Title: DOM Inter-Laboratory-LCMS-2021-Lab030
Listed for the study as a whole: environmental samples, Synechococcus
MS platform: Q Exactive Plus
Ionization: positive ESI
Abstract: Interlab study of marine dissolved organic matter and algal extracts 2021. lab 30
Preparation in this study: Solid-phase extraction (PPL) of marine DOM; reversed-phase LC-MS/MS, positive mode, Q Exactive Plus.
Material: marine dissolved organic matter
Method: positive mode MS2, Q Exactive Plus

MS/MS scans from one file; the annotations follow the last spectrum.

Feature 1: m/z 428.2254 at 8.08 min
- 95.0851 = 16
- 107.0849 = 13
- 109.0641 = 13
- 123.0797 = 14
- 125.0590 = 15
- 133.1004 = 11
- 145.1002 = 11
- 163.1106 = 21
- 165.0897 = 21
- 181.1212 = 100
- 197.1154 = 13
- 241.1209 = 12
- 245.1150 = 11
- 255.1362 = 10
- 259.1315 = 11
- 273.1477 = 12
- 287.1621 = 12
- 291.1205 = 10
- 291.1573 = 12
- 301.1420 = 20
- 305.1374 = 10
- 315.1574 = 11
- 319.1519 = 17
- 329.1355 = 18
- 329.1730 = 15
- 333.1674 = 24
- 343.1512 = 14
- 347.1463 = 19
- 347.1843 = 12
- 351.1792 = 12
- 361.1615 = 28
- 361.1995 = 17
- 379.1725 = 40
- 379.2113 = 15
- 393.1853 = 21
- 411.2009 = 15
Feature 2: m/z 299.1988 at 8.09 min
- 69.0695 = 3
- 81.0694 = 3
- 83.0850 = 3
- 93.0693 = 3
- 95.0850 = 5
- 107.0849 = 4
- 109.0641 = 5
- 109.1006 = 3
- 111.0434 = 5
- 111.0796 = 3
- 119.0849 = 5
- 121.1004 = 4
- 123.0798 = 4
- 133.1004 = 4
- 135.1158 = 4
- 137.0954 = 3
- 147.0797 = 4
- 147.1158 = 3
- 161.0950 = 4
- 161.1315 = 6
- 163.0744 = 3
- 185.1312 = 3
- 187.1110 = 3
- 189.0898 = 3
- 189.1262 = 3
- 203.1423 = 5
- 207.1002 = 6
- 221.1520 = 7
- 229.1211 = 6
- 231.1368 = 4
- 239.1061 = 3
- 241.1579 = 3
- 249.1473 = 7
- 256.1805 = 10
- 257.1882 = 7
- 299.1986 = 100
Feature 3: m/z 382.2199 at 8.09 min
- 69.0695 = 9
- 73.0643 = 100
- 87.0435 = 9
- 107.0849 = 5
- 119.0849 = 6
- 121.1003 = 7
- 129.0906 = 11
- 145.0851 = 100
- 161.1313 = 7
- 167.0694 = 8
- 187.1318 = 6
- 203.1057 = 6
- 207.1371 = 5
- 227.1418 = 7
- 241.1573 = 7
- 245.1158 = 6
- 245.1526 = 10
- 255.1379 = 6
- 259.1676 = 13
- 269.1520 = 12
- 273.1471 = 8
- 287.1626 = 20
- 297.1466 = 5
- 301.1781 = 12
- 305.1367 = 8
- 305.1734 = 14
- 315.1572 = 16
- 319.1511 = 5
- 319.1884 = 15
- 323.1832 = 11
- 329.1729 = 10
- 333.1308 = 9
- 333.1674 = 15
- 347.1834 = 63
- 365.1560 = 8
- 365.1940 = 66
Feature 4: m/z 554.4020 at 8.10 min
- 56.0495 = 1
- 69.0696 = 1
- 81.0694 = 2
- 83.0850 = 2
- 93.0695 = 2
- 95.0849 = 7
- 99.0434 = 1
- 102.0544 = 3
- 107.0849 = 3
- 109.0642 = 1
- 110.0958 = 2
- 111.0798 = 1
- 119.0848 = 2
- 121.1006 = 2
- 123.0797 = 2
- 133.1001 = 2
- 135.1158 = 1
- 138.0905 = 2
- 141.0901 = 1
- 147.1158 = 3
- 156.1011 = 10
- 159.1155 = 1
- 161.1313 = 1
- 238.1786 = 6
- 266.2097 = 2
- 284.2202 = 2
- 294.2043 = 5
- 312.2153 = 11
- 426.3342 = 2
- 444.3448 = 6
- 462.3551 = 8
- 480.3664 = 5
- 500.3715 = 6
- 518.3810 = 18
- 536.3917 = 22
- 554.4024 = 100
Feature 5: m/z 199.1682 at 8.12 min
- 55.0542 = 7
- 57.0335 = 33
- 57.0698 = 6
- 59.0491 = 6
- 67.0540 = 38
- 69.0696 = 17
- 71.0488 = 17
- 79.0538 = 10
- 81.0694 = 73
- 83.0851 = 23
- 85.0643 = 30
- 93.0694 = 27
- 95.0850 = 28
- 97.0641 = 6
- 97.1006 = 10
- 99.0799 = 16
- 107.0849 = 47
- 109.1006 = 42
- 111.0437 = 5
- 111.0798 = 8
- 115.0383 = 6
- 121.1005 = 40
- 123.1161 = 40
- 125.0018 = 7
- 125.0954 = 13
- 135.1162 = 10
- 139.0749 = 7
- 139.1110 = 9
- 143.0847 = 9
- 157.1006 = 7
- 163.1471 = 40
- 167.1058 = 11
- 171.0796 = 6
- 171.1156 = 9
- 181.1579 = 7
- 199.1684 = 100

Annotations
1 (428.2254): Likely formula C21H30O8 ([M+NH4]+, ion C21H34NO8+).
2 (299.1988): The ion is C20H27O2+.
3 (382.2199): Likely formula C20H28O6 ([M+NH4]+, ion C20H32NO6+).
4 (554.4020): The ion is C31H56NO7+.
5 (199.1682): The ion is C12H23O2+.
